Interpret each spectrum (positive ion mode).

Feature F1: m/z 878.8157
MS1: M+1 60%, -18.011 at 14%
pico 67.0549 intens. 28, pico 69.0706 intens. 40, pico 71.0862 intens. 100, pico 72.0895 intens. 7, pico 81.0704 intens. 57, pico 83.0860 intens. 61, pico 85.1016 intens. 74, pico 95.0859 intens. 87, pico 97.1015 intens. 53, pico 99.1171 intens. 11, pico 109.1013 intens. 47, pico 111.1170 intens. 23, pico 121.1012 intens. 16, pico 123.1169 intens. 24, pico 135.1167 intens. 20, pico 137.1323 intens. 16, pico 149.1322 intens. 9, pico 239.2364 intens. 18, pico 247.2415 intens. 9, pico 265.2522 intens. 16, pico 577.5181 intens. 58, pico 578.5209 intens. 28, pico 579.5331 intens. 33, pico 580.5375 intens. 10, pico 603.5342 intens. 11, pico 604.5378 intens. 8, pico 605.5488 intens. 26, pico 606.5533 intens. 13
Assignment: Level 3: TG 52:1 | C55H104O6 | [M+NH4]+. tR 21.4 min. Energy setting: 30.
Annotated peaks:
67.0549 C5H7+
69.0706 C5H9+
71.0862 C5H11+
81.0704 C6H9+
83.0860 C6H11+
85.1016 C6H13+
95.0859 C7H11+
97.1015 C7H13+
99.1171 C7H15+
109.1013 C8H13+
111.1170 C8H15+
121.1012 C9H13+
135.1167 C10H15+
137.1323 C10H17+
149.1322 C11H17+
239.2364 C16H31O+
247.2415 C18H31+
265.2522 C18H33O+
577.5181 C37H69O4+

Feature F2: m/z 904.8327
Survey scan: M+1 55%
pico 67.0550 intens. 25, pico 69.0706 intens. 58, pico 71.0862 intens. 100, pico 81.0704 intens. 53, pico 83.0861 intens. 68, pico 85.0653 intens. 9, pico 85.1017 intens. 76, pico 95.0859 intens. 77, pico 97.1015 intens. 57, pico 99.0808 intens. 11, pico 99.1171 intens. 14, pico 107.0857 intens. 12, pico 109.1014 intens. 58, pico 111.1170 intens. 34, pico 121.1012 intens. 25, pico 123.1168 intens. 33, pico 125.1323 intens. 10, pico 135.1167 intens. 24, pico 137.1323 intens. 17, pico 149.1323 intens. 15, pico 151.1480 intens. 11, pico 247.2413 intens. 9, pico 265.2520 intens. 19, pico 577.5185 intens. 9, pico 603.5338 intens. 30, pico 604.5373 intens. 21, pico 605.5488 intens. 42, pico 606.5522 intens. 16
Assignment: Lipid: TG 54:2 (C57H106O6, [M+NH4]+). tR 21.6 min. Energy setting: 30.
Annotated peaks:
67.0550 C5H7+
69.0706 C5H9+
71.0862 C5H11+
81.0704 C6H9+
83.0861 C6H11+
85.0653 C5H9O+
85.1017 C6H13+
95.0859 C7H11+
97.1015 C7H13+
99.0808 C6H11O+
99.1171 C7H15+
107.0857 C8H11+
109.1014 C8H13+
111.1170 C8H15+
121.1012 C9H13+
125.1323 C9H17+
135.1167 C10H15+
137.1323 C10H17+
149.1323 C11H17+
151.1480 C11H19+
577.5185 C37H69O4+
603.5338 C39H71O4+

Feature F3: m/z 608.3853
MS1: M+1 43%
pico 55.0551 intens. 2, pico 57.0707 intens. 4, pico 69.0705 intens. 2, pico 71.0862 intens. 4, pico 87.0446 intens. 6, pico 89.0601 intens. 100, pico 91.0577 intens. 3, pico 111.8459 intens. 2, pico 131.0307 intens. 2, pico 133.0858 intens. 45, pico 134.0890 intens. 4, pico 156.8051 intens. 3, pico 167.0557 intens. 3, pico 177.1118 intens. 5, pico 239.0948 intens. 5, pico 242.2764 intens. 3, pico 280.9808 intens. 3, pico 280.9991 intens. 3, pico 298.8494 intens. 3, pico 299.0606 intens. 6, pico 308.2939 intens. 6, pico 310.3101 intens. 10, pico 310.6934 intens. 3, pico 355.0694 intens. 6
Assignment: C26H54O14, seen as [M+NH4]+; assigned to HO-PEG13-OH, OCCOCCOCCOCCOCCOCCOCCOCCOCCOCCOCCOCCOCCO. Class: Organooxygen compounds. tR 22.5 min. Energy setting: 30.
Ranked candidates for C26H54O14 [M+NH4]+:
HO-PEG13-OH, OCCOCCOCCOCCOCCOCCOCCOCCOCCOCCOCCOCCOCCO: 0.93
not listed: 0.07
Annotated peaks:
57.0707 C4H9+
71.0862 C5H11+
87.0446 C4H7O2+
89.0601 C4H9O2+ (*CCOCCO)
133.0858 C6H13O3+ (*CCOCCOCCO)
177.1118 C8H17O4+ (*CCOCCOCCOCCO)
299.0606 C9H15O11+
310.3101 C20H40NO+

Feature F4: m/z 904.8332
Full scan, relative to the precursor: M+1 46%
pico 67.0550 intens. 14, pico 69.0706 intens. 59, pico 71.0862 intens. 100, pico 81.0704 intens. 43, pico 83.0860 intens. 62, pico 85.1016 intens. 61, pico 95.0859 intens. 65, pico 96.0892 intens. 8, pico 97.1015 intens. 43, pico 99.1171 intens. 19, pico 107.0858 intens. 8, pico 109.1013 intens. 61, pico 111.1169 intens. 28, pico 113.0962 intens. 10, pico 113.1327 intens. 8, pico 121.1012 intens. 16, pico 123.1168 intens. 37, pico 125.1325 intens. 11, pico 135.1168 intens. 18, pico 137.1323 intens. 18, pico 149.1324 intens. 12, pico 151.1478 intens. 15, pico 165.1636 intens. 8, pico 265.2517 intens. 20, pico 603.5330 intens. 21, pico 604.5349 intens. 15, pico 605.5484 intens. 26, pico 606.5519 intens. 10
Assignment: Lipid: TG 54:2 (C57H106O6, [M+NH4]+). tR 21.8 min. Energy setting: 30.
Annotated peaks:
67.0550 C5H7+
69.0706 C5H9+
71.0862 C5H11+
81.0704 C6H9+
83.0860 C6H11+
85.1016 C6H13+
95.0859 C7H11+
97.1015 C7H13+
99.1171 C7H15+
107.0858 C8H11+
109.1013 C8H13+
111.1169 C8H15+
113.0962 C7H13O+
113.1327 C8H17+
121.1012 C9H13+
125.1325 C9H17+
135.1168 C10H15+
137.1323 C10H17+
149.1324 C11H17+
151.1478 C11H19+
165.1636 C12H21+

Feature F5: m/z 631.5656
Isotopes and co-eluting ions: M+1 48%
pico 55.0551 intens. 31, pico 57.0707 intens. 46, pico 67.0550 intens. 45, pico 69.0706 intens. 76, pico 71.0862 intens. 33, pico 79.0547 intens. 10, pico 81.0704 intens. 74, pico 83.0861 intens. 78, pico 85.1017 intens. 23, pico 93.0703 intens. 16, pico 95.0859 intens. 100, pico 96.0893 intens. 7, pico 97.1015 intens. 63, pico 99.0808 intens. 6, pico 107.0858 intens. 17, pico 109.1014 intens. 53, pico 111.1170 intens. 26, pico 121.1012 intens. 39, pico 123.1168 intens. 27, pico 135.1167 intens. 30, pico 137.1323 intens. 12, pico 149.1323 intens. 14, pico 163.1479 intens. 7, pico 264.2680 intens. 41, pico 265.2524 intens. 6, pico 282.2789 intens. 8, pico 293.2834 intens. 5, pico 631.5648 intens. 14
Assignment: Composition C41H75O4+; not identified further. tR 21.3 min. Energy setting: 30.
Annotated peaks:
55.0551 C4H7+
57.0707 C4H9+
67.0550 C5H7+
69.0706 C5H9+
71.0862 C5H11+
79.0547 C6H7+
81.0704 C6H9+
83.0861 C6H11+
85.1017 C6H13+
93.0703 C7H9+
95.0859 C7H11+
97.1015 C7H13+
99.0808 C6H11O+
107.0858 C8H11+
109.1014 C8H13+
111.1170 C8H15+
121.1012 C9H13+
135.1167 C10H15+
137.1323 C10H17+
149.1323 C11H17+
163.1479 C12H19+
265.2524 C18H33O+
293.2834 C20H37O+
631.5648 precursor

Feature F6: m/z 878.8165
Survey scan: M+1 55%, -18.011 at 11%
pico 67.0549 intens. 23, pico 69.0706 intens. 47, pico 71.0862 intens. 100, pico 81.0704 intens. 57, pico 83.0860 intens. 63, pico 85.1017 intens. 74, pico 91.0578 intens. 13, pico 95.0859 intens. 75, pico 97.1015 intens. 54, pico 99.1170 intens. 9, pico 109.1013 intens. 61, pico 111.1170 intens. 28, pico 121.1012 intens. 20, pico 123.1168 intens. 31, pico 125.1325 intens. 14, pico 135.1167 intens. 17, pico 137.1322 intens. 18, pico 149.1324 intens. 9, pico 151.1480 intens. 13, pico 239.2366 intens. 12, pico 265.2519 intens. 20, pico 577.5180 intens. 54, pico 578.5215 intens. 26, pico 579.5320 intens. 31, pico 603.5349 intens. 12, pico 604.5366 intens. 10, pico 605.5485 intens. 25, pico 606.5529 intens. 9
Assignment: Lipid: TG 52:1 (C55H104O6, [M+NH4]+). tR 21.6 min. Energy setting: 30.
Annotated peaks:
67.0549 C5H7+
69.0706 C5H9+
71.0862 C5H11+
81.0704 C6H9+
83.0860 C6H11+
85.1017 C6H13+
95.0859 C7H11+
97.1015 C7H13+
99.1170 C7H15+
109.1013 C8H13+
111.1170 C8H15+
121.1012 C9H13+
125.1325 C9H17+
135.1167 C10H15+
137.1322 C10H17+
149.1324 C11H17+
151.1480 C11H19+
239.2366 C16H31O+
577.5180 C37H69O4+

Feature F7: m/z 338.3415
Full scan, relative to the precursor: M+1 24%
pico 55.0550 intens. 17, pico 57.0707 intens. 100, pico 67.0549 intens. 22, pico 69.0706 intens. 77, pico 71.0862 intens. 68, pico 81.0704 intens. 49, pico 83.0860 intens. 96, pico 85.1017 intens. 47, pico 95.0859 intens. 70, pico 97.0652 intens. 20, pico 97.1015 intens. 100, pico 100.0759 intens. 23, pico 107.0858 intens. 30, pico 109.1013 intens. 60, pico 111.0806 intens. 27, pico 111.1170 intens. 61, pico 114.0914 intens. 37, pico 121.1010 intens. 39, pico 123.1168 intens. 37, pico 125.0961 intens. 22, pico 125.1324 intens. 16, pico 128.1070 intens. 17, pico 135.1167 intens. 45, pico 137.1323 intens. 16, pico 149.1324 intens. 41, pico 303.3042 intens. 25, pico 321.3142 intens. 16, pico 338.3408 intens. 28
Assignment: C22H43NO, seen as [M+H]+: FA 22:1 amide. tR 22.4 min. Energy setting: 30.
Annotated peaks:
55.0550 C4H7+
57.0707 C4H9+
67.0549 C5H7+
69.0706 C5H9+
71.0862 C5H11+
81.0704 C6H9+
83.0860 C6H11+
85.1017 C6H13+
95.0859 C7H11+
97.0652 C6H9O+
97.1015 C7H13+
100.0759 C5H10NO+
107.0858 C8H11+
109.1013 C8H13+
111.0806 C7H11O+
111.1170 C8H15+
114.0914 C6H12NO+
121.1010 C9H13+
125.0961 C8H13O+
125.1324 C9H17+
128.1070 C7H14NO+
135.1167 C10H15+
137.1323 C10H17+
149.1324 C11H17+
303.3042 C22H39+
338.3408 precursor

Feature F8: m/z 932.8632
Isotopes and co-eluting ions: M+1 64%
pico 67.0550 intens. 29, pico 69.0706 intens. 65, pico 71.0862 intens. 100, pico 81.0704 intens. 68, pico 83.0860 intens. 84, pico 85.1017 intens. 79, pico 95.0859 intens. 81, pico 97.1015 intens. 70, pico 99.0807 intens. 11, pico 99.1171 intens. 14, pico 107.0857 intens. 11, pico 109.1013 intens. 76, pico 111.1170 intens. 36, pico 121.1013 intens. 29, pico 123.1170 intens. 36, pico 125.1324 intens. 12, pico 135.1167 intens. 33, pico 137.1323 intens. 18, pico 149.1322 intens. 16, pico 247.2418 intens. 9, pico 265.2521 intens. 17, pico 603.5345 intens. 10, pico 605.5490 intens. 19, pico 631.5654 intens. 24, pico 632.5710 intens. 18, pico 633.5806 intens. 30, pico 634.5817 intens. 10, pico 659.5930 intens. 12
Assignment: [M+NH4]+ of TG 56:2, C59H110O6 (rule-based lipid annotation). tR 21.6 min. Energy setting: 30.
Annotated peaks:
67.0550 C5H7+
69.0706 C5H9+
71.0862 C5H11+
81.0704 C6H9+
83.0860 C6H11+
85.1017 C6H13+
95.0859 C7H11+
97.1015 C7H13+
99.0807 C6H11O+
99.1171 C7H15+
107.0857 C8H11+
109.1013 C8H13+
111.1170 C8H15+
121.1013 C9H13+
125.1324 C9H17+
135.1167 C10H15+
137.1323 C10H17+
149.1322 C11H17+
247.2418 C18H31+
265.2521 C18H33O+
603.5345 C39H71O4+
631.5654 C41H75O4+
633.5806 C41H77O4+

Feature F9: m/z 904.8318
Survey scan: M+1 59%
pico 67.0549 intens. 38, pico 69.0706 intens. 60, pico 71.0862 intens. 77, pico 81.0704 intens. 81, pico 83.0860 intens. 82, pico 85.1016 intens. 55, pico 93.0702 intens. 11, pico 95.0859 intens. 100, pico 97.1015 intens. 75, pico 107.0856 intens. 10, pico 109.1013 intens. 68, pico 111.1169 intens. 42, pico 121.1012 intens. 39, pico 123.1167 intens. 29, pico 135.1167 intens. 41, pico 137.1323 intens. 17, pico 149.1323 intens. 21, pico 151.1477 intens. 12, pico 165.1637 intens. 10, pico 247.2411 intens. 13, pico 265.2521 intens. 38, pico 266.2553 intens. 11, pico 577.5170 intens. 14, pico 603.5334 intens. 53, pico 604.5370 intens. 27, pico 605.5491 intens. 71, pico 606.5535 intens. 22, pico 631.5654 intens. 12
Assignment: Lipid: TG 54:2 (C57H106O6, [M+NH4]+). tR 21.4 min. Energy setting: 30.
Annotated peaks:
67.0549 C5H7+
69.0706 C5H9+
71.0862 C5H11+
81.0704 C6H9+
83.0860 C6H11+
85.1016 C6H13+
93.0702 C7H9+
95.0859 C7H11+
97.1015 C7H13+
107.0856 C8H11+
109.1013 C8H13+
111.1169 C8H15+
121.1012 C9H13+
135.1167 C10H15+
137.1323 C10H17+
149.1323 C11H17+
151.1477 C11H19+
165.1637 C12H21+
265.2521 C18H33O+
631.5654 C41H75O4+

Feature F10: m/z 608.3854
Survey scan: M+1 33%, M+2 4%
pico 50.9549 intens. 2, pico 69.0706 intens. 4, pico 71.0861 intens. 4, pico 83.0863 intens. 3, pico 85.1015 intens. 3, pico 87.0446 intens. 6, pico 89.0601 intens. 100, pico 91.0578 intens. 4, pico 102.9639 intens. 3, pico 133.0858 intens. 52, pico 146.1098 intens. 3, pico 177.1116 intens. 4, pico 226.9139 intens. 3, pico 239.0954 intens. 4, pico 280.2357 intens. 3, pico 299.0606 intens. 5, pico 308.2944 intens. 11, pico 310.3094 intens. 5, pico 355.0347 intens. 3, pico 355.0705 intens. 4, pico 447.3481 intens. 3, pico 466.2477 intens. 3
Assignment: C26H54O14, seen as [M+NH4]+; assigned to HO-PEG13-OH, OCCOCCOCCOCCOCCOCCOCCOCCOCCOCCOCCOCCOCCO. tR 22.9 min. Energy setting: 30.
Ranked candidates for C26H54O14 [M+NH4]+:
HO-PEG13-OH, OCCOCCOCCOCCOCCOCCOCCOCCOCCOCCOCCOCCOCCO: 0.93
not listed: 0.07
Annotated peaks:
87.0446 C4H7O2+
89.0601 C4H9O2+ (*CCOCCO)
133.0858 C6H13O3+ (*CCOCCOCCO)
299.0606 C9H15O11+
308.2944 C20H38NO+

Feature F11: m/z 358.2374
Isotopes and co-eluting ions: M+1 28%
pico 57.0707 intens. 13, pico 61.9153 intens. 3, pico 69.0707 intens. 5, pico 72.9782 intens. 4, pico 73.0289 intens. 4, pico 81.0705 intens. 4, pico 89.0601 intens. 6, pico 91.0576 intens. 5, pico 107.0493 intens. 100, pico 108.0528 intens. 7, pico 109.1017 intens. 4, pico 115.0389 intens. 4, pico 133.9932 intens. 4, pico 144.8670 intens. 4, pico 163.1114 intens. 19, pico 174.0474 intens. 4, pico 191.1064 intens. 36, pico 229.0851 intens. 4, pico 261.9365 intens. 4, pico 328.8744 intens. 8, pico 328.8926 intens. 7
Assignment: Ion C22H32NO3+, likely [M+NH4]+ of C22H28O3; structure open. tR 22.7 min. Energy setting: 30.
Ranked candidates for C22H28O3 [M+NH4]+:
(4-tert-butylphenyl) 2-(4-tert-butylphenoxy)acetate, CC(C)(C)c1ccc(OCC(=O)Oc2ccc(C(C)(C)C)cc2)cc1: 0.06
CC(C)(C)c1cc(Cc2ccc(OC=O)c(C(C)(C)C)c2)ccc1O (in silico): 0.05
not listed: 0.89
Annotated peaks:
57.0707 C4H9+
69.0707 C5H9+
73.0289 C3H5O2+
107.0493 C7H7O+
163.1114 C11H15O+
191.1064 C12H15O2+

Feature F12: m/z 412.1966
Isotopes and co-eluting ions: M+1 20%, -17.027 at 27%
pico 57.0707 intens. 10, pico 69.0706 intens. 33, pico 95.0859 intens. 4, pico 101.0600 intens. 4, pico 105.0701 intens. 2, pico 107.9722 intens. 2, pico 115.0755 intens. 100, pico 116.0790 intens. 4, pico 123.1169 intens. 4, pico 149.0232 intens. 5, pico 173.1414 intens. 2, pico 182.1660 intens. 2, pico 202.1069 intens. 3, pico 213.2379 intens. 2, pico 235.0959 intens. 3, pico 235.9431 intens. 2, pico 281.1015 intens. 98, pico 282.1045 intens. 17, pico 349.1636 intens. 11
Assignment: Ion C20H30NO8+, likely [M+NH4]+ of C20H26O8; structure open. tR 22.7 min. Energy setting: 30.
Annotated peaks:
57.0707 C4H9+
69.0706 C5H9+
115.0755 C6H11O2+
149.0232 C8H5O3+
281.1015 C14H17O6+

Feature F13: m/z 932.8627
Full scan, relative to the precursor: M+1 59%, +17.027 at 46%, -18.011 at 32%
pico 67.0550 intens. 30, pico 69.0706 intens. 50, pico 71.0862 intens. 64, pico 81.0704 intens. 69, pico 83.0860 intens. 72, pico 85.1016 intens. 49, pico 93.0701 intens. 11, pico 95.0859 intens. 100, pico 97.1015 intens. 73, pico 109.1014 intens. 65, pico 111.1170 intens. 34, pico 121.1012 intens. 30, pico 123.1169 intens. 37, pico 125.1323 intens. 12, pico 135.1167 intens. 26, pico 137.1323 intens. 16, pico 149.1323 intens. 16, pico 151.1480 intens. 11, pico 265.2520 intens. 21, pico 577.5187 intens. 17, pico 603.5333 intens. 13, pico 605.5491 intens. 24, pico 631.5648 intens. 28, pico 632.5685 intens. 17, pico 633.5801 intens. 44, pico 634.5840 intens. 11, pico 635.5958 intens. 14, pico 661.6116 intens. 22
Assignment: Lipid: TG 56:2 (C59H110O6, [M+NH4]+). tR 21.4 min. Energy setting: 30.
Annotated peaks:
67.0550 C5H7+
69.0706 C5H9+
71.0862 C5H11+
81.0704 C6H9+
83.0860 C6H11+
85.1016 C6H13+
93.0701 C7H9+
95.0859 C7H11+
97.1015 C7H13+
109.1014 C8H13+
111.1170 C8H15+
121.1012 C9H13+
125.1323 C9H17+
135.1167 C10H15+
137.1323 C10H17+
149.1323 C11H17+
151.1480 C11H19+
577.5187 C37H69O4+
631.5648 C41H75O4+

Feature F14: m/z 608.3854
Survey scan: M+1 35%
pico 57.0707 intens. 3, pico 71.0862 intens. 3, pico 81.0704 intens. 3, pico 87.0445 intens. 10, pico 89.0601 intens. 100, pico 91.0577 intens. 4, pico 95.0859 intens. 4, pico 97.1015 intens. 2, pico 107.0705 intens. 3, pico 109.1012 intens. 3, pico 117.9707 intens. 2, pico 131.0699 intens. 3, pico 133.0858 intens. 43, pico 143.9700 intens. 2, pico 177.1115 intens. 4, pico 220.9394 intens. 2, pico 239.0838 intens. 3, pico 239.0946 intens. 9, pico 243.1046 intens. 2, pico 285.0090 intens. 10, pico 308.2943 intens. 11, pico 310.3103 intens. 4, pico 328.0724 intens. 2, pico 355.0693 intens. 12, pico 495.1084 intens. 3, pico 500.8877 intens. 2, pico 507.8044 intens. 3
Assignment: C26H54O14, seen as [M+NH4]+; assigned to HO-PEG13-OH, OCCOCCOCCOCCOCCOCCOCCOCCOCCOCCOCCOCCOCCO. Class: Organooxygen compounds. tR 22.3 min. Energy setting: 30.
Ranked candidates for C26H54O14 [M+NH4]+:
HO-PEG13-OH, OCCOCCOCCOCCOCCOCCOCCOCCOCCOCCOCCOCCOCCO: 0.92
not listed: 0.08
Annotated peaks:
87.0445 C4H7O2+
89.0601 C4H9O2+ (*CCOCCO)
133.0858 C6H13O3+ (*CCOCCOCCO)
308.2943 C20H38NO+

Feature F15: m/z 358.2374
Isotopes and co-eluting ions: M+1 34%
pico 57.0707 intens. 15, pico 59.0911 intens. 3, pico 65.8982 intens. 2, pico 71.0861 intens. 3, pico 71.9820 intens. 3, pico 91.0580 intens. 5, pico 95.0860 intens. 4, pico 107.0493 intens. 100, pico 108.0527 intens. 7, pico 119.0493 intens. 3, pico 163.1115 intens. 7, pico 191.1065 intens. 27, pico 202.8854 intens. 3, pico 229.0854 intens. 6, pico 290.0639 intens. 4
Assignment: Ion C22H32NO3+, likely [M+NH4]+ of C22H28O3; structure open. tR 22.0 min. Energy setting: 30.
Ranked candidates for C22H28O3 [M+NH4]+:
(4-tert-butylphenyl) 2-(4-tert-butylphenoxy)acetate, CC(C)(C)c1ccc(OCC(=O)Oc2ccc(C(C)(C)C)cc2)cc1: 0.06
CC(C)(C)c1cc(Cc2ccc(OC=O)c(C(C)(C)C)c2)ccc1O (in silico): 0.05
not listed: 0.89
Annotated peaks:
57.0707 C4H9+
107.0493 C7H7O+
163.1115 C11H15O+
191.1065 C12H15O2+
229.0854 C14H13O3+

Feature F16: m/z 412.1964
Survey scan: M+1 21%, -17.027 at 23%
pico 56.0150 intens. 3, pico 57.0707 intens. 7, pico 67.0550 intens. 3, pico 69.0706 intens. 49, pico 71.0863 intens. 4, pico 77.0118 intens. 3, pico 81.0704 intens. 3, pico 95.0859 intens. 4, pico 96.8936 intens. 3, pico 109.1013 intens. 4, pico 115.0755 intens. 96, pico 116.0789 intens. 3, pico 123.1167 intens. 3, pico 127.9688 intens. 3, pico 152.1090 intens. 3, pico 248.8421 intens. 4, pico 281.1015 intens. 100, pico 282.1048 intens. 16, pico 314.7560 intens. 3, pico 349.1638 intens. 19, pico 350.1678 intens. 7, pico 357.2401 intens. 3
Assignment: Ion C20H30NO8+, likely [M+NH4]+ of C20H26O8; structure open. Class: Benzene and substituted derivatives. tR 22.2 min. Energy setting: 30.
Annotated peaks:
57.0707 C4H9+
69.0706 C5H9+
95.0859 C7H11+
109.1013 C8H13+
115.0755 C6H11O2+
281.1015 C14H17O6+

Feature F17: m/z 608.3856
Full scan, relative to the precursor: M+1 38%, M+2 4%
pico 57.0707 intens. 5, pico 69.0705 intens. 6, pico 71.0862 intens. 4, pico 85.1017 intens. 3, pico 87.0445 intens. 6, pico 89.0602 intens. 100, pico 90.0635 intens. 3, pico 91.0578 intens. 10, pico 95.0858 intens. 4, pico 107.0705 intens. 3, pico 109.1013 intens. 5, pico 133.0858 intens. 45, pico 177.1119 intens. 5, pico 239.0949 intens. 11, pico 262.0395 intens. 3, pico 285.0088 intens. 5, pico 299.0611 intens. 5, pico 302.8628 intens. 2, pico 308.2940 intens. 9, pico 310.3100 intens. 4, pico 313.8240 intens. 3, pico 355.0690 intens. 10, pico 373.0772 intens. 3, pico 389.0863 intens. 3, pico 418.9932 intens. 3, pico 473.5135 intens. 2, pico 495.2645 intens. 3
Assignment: C26H54O14, seen as [M+NH4]+; assigned to HO-PEG13-OH, OCCOCCOCCOCCOCCOCCOCCOCCOCCOCCOCCOCCOCCO. tR 22.1 min. Energy setting: 30.
Ranked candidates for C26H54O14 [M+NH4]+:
HO-PEG13-OH, OCCOCCOCCOCCOCCOCCOCCOCCOCCOCCOCCOCCOCCO: 0.91
not listed: 0.09
Annotated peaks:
57.0707 C4H9+
69.0705 C5H9+
87.0445 C4H7O2+
89.0602 C4H9O2+ (*CCOCCO)
109.1013 C8H13+
133.0858 C6H13O3+ (*CCOCCOCCO)
177.1119 C8H17O4+ (*CCOCCOCCOCCO)
239.0949 C15H13NO2+•
299.0611 C9H15O11+
310.3100 C20H40NO+

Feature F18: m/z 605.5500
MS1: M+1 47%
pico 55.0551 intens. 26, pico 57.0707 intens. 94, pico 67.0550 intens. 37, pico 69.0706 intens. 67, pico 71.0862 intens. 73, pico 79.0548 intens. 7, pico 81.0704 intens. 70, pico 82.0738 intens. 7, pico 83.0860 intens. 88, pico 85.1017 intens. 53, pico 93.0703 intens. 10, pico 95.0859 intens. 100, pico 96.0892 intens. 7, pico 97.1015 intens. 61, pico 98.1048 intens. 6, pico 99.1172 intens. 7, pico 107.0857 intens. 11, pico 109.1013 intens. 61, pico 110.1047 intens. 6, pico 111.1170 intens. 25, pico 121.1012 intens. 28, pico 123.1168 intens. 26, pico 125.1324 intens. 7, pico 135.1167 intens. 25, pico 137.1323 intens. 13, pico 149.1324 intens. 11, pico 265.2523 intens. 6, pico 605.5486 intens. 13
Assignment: Composition C39H73O4+; not identified further. tR 21.3 min. Energy setting: 30.
Annotated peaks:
55.0551 C4H7+
57.0707 C4H9+
67.0550 C5H7+
69.0706 C5H9+
71.0862 C5H11+
79.0548 C6H7+
81.0704 C6H9+
83.0860 C6H11+
85.1017 C6H13+
93.0703 C7H9+
95.0859 C7H11+
97.1015 C7H13+
99.1172 C7H15+
107.0857 C8H11+
109.1013 C8H13+
111.1170 C8H15+
121.1012 C9H13+
125.1324 C9H17+
135.1167 C10H15+
137.1323 C10H17+
149.1324 C11H17+
265.2523 C18H33O+
605.5486 precursor

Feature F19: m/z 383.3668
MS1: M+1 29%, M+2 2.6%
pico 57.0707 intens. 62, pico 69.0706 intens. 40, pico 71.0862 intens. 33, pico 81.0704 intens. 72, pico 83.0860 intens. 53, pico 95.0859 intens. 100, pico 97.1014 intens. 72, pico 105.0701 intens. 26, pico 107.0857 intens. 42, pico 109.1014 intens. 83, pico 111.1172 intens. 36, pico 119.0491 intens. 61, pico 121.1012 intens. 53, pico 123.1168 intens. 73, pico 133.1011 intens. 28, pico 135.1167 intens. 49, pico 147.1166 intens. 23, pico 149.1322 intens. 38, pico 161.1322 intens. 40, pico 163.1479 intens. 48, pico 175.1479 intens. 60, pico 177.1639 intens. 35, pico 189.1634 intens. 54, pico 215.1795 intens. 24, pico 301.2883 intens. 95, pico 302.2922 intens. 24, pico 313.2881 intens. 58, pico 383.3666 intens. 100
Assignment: Composition C28H47+; not identified further. tR 21.6 min. Energy setting: 30.
Annotated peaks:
57.0707 C4H9+
69.0706 C5H9+
71.0862 C5H11+
81.0704 C6H9+
83.0860 C6H11+
95.0859 C7H11+
97.1014 C7H13+
105.0701 C8H9+
107.0857 C8H11+
109.1014 C8H13+
111.1172 C8H15+
121.1012 C9H13+
133.1011 C10H13+
135.1167 C10H15+
147.1166 C11H15+
149.1322 C11H17+
161.1322 C12H17+
163.1479 C12H19+
175.1479 C13H19+
177.1639 C13H21+
189.1634 C14H21+
215.1795 C16H23+
383.3666 precursor

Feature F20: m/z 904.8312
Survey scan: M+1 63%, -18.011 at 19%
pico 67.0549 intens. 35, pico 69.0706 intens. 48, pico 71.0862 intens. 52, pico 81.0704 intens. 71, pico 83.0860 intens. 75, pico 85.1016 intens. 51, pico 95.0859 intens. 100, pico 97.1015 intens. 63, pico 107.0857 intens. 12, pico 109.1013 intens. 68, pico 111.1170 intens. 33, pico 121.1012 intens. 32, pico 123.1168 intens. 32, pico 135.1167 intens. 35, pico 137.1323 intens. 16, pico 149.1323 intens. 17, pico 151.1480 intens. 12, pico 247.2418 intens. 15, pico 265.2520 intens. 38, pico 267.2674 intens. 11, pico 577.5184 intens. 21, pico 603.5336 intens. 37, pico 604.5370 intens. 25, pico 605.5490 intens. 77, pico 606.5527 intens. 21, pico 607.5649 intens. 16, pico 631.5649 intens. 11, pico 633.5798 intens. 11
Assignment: Lipid: TG 54:2 (C57H106O6, [M+NH4]+). tR 21.3 min. Energy setting: 30.
Annotated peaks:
67.0549 C5H7+
69.0706 C5H9+
71.0862 C5H11+
81.0704 C6H9+
83.0860 C6H11+
85.1016 C6H13+
95.0859 C7H11+
97.1015 C7H13+
107.0857 C8H11+
109.1013 C8H13+
111.1170 C8H15+
121.1012 C9H13+
135.1167 C10H15+
137.1323 C10H17+
149.1323 C11H17+
151.1480 C11H19+
247.2418 C18H31+
577.5184 C37H69O4+
603.5336 C39H71O4+
607.5649 C39H75O4+
631.5649 C41H75O4+

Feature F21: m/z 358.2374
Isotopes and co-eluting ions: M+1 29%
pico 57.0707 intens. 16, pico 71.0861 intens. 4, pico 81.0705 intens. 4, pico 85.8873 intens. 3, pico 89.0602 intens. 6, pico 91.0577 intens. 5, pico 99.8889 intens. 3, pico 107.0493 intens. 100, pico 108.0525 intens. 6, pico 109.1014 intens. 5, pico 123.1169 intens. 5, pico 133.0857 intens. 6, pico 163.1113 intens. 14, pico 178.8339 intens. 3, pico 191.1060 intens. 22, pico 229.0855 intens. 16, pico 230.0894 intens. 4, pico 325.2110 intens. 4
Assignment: Ion C22H32NO3+, likely [M+NH4]+ of C22H28O3; structure open. tR 22.4 min. Energy setting: 30.
Ranked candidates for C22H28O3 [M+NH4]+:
(4-tert-butylphenyl) 2-(4-tert-butylphenoxy)acetate, CC(C)(C)c1ccc(OCC(=O)Oc2ccc(C(C)(C)C)cc2)cc1: 0.06
CC(C)(C)c1cc(Cc2ccc(OC=O)c(C(C)(C)C)c2)ccc1O (in silico): 0.05
not listed: 0.89
Annotated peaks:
57.0707 C4H9+
71.0861 C5H11+
107.0493 C7H7O+
109.1014 C8H13+
163.1113 C11H15O+
229.0855 C14H13O3+

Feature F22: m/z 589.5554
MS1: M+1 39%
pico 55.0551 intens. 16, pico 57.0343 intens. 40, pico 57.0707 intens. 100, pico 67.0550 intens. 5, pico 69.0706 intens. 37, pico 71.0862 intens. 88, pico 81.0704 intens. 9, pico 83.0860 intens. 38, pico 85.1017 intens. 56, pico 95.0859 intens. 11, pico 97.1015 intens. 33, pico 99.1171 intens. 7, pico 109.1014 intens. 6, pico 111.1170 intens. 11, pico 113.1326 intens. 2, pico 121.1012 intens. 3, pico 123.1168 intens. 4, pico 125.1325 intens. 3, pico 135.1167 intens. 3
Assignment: Composition C39H73O3+; not identified further. tR 21.3 min. Energy setting: 30.
Ranked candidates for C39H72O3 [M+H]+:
CCCCCCCCCCCCCCCCOCC(CO)OCCCCCCCCC1CCC2C(C1)C1C3CCC3C21: 0.10
not listed: 0.90
Annotated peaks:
55.0551 C4H7+
57.0343 C3H5O+
57.0707 C4H9+
67.0550 C5H7+
69.0706 C5H9+
71.0862 C5H11+
81.0704 C6H9+
83.0860 C6H11+
85.1017 C6H13+
95.0859 C7H11+
97.1015 C7H13+
99.1171 C7H15+
109.1014 C8H13+
111.1170 C8H15+

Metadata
Species: Cricetulus griseus
Instrument: Thermo Q Exactive Orbitrap
Sample metadata: material: Golgi membrane from CHO cells; extract: acidified chloroform/methanol (1:2); Golgi membrane sample; chromatography: Reversed phase; ACQUITY BEH C8 column (2.1 × 100 mm, 1.7 µm)
Study: Analysis of short chain phosphatidylcholine (PC) on the Golgi membrane
